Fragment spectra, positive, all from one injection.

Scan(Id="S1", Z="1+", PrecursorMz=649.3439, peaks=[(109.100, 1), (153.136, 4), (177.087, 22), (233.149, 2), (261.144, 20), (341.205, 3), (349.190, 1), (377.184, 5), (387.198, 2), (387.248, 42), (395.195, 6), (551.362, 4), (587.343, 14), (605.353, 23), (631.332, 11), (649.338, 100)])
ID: No annotation. Observed at 683 s.

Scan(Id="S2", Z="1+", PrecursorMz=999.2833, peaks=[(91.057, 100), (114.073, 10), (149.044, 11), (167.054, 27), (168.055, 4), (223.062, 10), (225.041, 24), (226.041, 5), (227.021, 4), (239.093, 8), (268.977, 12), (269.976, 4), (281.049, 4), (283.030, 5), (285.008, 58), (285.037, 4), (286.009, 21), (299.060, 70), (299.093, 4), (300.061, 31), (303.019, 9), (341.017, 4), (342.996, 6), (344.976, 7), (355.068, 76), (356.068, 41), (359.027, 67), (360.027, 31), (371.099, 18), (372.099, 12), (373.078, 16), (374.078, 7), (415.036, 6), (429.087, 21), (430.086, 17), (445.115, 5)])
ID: Unassigned. Observed at 696 s.

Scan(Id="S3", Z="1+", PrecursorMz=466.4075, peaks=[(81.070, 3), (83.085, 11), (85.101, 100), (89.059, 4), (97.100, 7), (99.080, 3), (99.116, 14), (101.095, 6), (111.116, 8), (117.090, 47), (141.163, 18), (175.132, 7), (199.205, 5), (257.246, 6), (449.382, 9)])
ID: Ion C25H56NO6+, likely [M+NH4]+ of C25H52O6; structure open. Likely class: Organooxygen compounds. Observed at 680 s.
Candidates for C25H52O6 [M+NH4]+, with the chance of each: 0.19 CCCCCCCCCCOCC(C)OCC(C)OCC(C)OCC(C)OCC(C)O (in silico) | 0.04 CCCCCCCCCCOC(C)COC(C)COC(C)COC(C)COC(C)CO | 0.77 none of these
Fragment ions: 199.205 C13H27O+ | 175.132 C9H19O3+ | 141.163 C10H21+ | 117.090 C6H13O2+ | 111.116 C8H15+ | 101.095 C6H13O+ | 99.116 C7H15+ | 97.100 C7H13+ | 85.101 C6H13+ | 83.085 C6H11+

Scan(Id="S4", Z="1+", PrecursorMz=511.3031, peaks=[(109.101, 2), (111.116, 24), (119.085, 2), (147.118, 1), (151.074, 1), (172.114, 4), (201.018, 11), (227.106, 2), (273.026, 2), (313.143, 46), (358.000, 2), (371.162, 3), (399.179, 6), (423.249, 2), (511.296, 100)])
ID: Unknown. Observed at 697 s.

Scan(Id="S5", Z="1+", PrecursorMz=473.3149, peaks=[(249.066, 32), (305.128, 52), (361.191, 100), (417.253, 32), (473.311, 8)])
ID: Ion C29H46O3P+, likely [M+H]+ of C29H45O3P; structure open. Observed at 700 s.
Candidates for C29H45O3P [M+H]+, with the chance of each: 0.25 CC(C)(C)c1ccc(OP(C)(=O)Oc2ccc(C(C)(C)C)cc2C(C)(C)C)c(C(C)(C)C)c1 | 0.14 bis(2,4-ditert-butylphenyl) methyl phosphite, COP(Oc1ccc(C(C)(C)C)cc1C(C)(C)C)Oc1ccc(C(C)(C)C)cc1C(C)(C)C | 0.11 Cc1cc(C(C)(C)C)c(OP(O)Oc2ccc(C(C)(C)C)cc2C(C)(C)C)c(C(C)(C)C)c1 | 0.50 none of these
Fragment ions: 473.311 C29H46O3P+ (precursor) | 417.253 C25H38O3P+ | 361.191 C21H30O3P+ | 305.128 C17H22O3P+ | 249.066 C13H14O3P+

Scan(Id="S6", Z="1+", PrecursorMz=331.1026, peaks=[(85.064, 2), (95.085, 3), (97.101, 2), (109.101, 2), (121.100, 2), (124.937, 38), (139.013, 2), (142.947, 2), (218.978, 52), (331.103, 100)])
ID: No annotation. Observed at 689 s.

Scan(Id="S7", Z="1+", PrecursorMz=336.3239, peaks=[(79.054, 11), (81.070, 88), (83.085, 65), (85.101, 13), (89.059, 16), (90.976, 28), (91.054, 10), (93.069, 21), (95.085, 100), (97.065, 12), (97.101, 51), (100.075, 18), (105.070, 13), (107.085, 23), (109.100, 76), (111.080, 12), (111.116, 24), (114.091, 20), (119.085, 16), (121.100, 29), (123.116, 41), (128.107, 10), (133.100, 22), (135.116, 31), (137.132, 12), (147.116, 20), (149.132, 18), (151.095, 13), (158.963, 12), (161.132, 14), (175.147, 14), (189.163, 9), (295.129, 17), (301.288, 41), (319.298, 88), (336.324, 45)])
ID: Ion C22H42NO+, likely [M+H]+ of C22H41NO; structure open. Observed at 687 s.
Fragment ions: 336.324 C22H42NO+ (precursor) | 319.298 C22H39O+ | 301.288 C22H37+ | 175.147 C13H19+ | 161.132 C12H17+ | 149.132 C11H17+ | 147.116 C11H15+ | 137.132 C10H17+ | 135.116 C10H15+ | 133.100 C10H13+ | 128.107 C7H14NO+ | 123.116 C9H15+ | 121.100 C9H13+ | 119.085 C9H11+ | 114.091 C6H12NO+ | 111.116 C8H15+ | 111.080 C7H11O+ | 109.100 C8H13+ | 107.085 C8H11+ | 105.070 C8H9+ | 100.075 C5H10NO+ | 97.101 C7H13+ | 97.065 C6H9O+ | 95.085 C7H11+ | 93.069 C7H9+ | 91.054 C7H7+ | 85.101 C6H13+ | 83.085 C6H11+ | 81.070 C6H9+ | 79.054 C6H7+

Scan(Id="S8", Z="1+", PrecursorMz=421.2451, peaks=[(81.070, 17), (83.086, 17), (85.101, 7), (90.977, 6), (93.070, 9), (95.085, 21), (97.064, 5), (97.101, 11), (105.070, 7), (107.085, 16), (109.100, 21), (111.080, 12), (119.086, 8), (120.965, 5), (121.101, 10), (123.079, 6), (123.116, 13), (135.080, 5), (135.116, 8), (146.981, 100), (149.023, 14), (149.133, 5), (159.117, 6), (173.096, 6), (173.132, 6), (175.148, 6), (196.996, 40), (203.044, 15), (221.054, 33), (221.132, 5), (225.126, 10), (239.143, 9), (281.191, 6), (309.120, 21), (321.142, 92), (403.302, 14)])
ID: Ion C22H39NaO4P+, likely [M+Na]+ of C22H39O4P; structure open. Likely class: Organic phosphoric acids and derivatives. This ion alone may not settle the call. Observed at 688 s.
Fragment ions: 309.120 C14H23NaO4P+ | 225.126 C16H17O+ | 203.044 C6H13NaO4P+ | 196.996 C6H7NaO4P+ | 175.148 C13H19+ | 173.132 C13H17+ | 173.096 C12H13O+ | 146.981 C2H5NaO4P+ | 135.116 C10H15+ | 135.080 C9H11O+ | 123.116 C9H15+ | 123.079 C8H11O+ | 121.101 C9H13+ | 119.086 C9H11+ | 111.080 C7H11O+ | 109.100 C8H13+ | 107.085 C8H11+ | 105.070 C8H9+ | 97.101 C7H13+ | 97.064 C6H9O+ | 95.085 C7H11+ | 93.070 C7H9+ | 85.101 C6H13+ | 83.086 C6H11+ | 81.070 C6H9+

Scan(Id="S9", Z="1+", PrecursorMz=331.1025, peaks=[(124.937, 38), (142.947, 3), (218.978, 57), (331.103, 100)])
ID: Unknown. Observed at 703 s.

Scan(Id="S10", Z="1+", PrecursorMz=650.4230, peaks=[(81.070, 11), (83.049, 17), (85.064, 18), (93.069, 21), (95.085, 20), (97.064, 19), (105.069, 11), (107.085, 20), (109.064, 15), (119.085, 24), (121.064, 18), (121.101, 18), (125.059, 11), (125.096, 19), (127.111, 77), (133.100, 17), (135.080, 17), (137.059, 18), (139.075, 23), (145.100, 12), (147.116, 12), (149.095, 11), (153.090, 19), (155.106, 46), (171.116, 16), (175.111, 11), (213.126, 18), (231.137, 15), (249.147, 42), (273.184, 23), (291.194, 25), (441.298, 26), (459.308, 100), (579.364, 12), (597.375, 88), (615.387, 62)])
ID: Ion C36H60NO9+, likely [M+NH4]+ of C36H56O9; structure open. Observed at 692 s.
Fragment ions: 615.387 C36H55O8+ | 597.375 C36H53O7+ | 579.364 C36H51O6+ | 459.308 C28H43O5+ | 441.298 C28H41O4+ | 291.194 C18H27O3+ | 273.184 C18H25O2+ | 249.147 C15H21O3+ | 231.137 C15H19O2+ | 213.126 C15H17O+ | 175.111 C12H15O+ | 171.116 C13H15+ | 155.106 C9H15O2+ | 153.090 C9H13O2+ | 149.095 C10H13O+ | 147.116 C11H15+ | 145.100 C11H13+ | 139.075 C8H11O2+ | 137.059 C8H9O2+ | 135.080 C9H11O+ | 133.100 C10H13+ | 127.111 C8H15O+ | 125.096 C8H13O+ | 125.059 C7H9O2+ | 121.101 C9H13+ | 121.064 C8H9O+ | 119.085 C9H11+ | 109.064 C7H9O+ | 107.085 C8H11+ | 105.069 C8H9+ | 97.064 C6H9O+ | 95.085 C7H11+ | 93.069 C7H9+ | 85.064 C5H9O+ | 83.049 C5H7O+ | 81.070 C6H9+

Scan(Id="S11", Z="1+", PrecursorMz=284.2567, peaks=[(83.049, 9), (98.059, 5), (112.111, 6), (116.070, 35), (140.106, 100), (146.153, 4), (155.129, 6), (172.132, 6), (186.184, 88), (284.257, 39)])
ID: Ion C17H34NO2+, likely [M+H]+ of C17H33NO2; structure open. Observed at 678 s.
Candidates for C17H33NO2 [M+H]+, with the chance of each: 0.45 2,2,6,6-tetramethyl-1-octoxypiperidin-4-one, CCCCCCCCON1C(C)(C)CC(=O)CC1(C)C | 0.03 2,2,6,6-tetramethyl-1-octan-2-yloxypiperidin-4-one, CCCCCCC(C)ON1C(C)(C)CC(=O)CC1(C)C | 0.52 none of these
Fragment ions: 284.257 C17H34NO2+ (precursor) | 186.184 C11H24NO+ | 172.132 C9H18NO2+ | 140.106 C8H14NO+ | 116.070 C5H10NO2+ | 112.111 C7H14N+ | 98.059 C5H8NO+ | 83.049 C5H7O+

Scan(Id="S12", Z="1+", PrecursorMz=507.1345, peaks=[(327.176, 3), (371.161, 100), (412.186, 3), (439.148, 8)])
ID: Not annotated. Observed at 693 s.

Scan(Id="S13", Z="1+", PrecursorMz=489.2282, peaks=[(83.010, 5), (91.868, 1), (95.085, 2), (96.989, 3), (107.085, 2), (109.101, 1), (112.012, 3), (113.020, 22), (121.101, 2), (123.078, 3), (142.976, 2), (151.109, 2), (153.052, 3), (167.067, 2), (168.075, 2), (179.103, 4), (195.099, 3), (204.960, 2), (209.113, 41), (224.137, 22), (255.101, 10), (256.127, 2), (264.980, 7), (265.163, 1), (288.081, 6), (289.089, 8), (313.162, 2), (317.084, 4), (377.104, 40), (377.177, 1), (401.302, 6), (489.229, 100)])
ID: Unassigned. Observed at 684 s.

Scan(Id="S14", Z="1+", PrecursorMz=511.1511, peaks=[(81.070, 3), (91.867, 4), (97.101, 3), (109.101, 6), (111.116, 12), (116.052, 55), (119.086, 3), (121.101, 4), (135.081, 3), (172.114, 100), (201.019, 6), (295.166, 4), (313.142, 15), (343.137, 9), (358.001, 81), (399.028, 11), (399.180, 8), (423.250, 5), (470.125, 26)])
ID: No annotation. Observed at 690 s.

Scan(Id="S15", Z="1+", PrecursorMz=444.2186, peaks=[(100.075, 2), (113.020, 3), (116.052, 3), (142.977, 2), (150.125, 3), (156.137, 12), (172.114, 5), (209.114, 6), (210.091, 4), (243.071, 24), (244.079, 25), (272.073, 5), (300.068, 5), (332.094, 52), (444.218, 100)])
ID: Unassigned. Observed at 677 s.

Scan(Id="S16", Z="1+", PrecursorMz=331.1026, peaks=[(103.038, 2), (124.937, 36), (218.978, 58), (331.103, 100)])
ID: No confident match or formula. Observed at 695 s.

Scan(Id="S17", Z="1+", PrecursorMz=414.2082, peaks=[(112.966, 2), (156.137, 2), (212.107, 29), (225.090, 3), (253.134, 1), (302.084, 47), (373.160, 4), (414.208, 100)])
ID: Unassigned. Observed at 681 s.

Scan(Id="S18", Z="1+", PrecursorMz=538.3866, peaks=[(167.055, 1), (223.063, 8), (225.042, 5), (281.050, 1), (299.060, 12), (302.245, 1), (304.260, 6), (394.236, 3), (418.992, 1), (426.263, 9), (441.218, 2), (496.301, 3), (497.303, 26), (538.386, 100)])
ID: Not annotated. Observed at 701 s.

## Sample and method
Source given for the study: environmental samples
Instrument: Q Exactive
Preparation in this study: Seawater DOM extracted by PPL solid-phase extraction; aerosol samples collected on filters; LC-MS/MS on Q Exactive; 10 uL injection for DOM.
Study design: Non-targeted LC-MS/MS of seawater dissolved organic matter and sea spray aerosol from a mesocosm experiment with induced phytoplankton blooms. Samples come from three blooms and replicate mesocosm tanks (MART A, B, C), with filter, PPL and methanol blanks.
Sample metadata: bloom: 2; material: sea spray aerosol; time: time point A; setting: BEAST 2018 mesocosm experiment
Title: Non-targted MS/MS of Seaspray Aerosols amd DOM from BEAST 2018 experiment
